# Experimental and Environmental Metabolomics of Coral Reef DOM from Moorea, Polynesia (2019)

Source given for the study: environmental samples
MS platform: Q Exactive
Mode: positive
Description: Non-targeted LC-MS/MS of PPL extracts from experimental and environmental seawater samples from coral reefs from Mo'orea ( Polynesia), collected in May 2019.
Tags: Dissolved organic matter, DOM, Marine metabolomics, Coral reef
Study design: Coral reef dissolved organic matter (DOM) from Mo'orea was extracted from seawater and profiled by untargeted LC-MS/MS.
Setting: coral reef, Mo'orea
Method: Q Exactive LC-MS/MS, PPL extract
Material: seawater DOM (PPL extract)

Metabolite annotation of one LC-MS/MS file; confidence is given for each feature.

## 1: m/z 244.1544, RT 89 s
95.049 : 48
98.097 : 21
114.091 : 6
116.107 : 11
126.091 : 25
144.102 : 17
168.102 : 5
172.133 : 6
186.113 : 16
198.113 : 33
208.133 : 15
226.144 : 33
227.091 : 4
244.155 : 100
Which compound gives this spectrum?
The ion is C12H22NO4+.
Peak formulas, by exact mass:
244.155 = C12H22NO4+ (precursor)
226.144 = C12H20NO3+ (loss of H2O)
208.133 = C12H18NO2+ (loss of 2 H2O)
198.113 = C10H16NO3+ (loss of C2H6O)
186.113 = C9H16NO3+ (loss of C3H6O)
172.133 = C9H18NO2+ (loss of C3H4O2)
168.102 = C9H14NO2+ (loss of C3H8O2)
144.102 = C7H14NO2+
126.091 = C7H12NO+
116.107 = C6H14NO+
114.091 = C6H12NO+
98.097 = C6H12N+
95.049 = C6H7O+

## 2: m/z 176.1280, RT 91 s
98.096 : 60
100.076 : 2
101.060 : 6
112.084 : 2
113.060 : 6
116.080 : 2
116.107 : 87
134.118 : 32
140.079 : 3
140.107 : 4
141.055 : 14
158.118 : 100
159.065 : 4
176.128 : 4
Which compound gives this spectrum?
Ion C8H18NO3+, likely [M+H]+ of C8H17NO3; structure open.
Peak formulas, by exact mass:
176.128 = C8H18NO3+ (precursor)
158.118 = C8H16NO2+ (loss of H2O)
140.107 = C8H14NO+ (loss of 2 H2O)
134.118 = C6H16NO2+ (loss of C2H2O)
116.107 = C6H14NO+ (loss of C2H4O2)
113.060 = C6H9O2+ (loss of C2H9NO)
101.060 = C5H9O2+ (loss of C3H9NO)
98.096 = C6H12N+ (loss of C2H6O3)
Candidates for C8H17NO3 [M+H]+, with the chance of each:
12% N,N-bis(2-hydroxypropyl)acetamide, CC(=O)N(CC(C)O)CC(C)O
88% none of these

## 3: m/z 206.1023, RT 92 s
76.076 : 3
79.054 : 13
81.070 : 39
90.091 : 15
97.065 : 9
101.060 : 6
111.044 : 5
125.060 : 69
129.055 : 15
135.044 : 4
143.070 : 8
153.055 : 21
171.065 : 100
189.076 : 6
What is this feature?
Ion C8H16NO5+, likely [M+NH4]+ of C8H12O5; structure open.
Peak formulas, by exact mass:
189.076 = C8H13O5+ (loss of NH3)
171.065 = C8H11O4+ (loss of H2O + NH3)
153.055 = C8H9O3+ (loss of 2 H2O + NH3)
143.070 = C7H11O3+ (loss of CH5NO2)
129.055 = C6H9O3+ (loss of C2H7NO2)
125.060 = C7H9O2+ (loss of CH7NO3)
111.044 = C6H7O2+ (loss of C2H9NO3)
101.060 = C5H9O2+
97.065 = C6H9O+
81.070 = C6H9+
79.054 = C6H7+

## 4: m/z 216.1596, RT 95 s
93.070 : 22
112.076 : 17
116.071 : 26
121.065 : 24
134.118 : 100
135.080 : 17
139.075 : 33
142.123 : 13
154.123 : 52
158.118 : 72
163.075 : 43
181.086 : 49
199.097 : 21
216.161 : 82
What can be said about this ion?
The ion is C11H22NO3+.
Peak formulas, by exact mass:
216.161 = C11H22NO3+ (precursor)
158.118 = C8H16NO2+ (loss of C3H6O)
154.123 = C9H16NO+ (loss of C2H6O2)
142.123 = C8H16NO+ (loss of C3H6O2)
139.075 = C8H11O2+ (loss of C3H11NO)
134.118 = C6H16NO2+ (loss of C5H6O)
121.065 = C8H9O+ (loss of C3H13NO2)
116.071 = C5H10NO2+
112.076 = C6H10NO+
93.070 = C7H9+

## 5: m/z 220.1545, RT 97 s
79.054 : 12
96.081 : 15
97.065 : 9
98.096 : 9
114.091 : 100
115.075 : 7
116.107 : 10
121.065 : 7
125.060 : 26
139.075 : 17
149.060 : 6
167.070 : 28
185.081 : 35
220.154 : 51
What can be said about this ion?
Ion C10H22NO4+, likely [M+H]+ of C10H21NO4; structure open.
Peak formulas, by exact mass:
220.154 = C10H22NO4+ (precursor)
139.075 = C8H11O2+ (loss of C2H11NO2)
125.060 = C7H9O2+ (loss of C3H13NO2)
121.065 = C8H9O+ (loss of C2H13NO3)
116.107 = C6H14NO+
115.075 = C6H11O2+
114.091 = C6H12NO+
98.096 = C6H12N+
97.065 = C6H9O+
96.081 = C6H10N+
79.054 = C6H7+
Candidates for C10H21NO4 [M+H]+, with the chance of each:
10% NCCCCCC(=O)OCCOCCO (in silico)
90% none of these
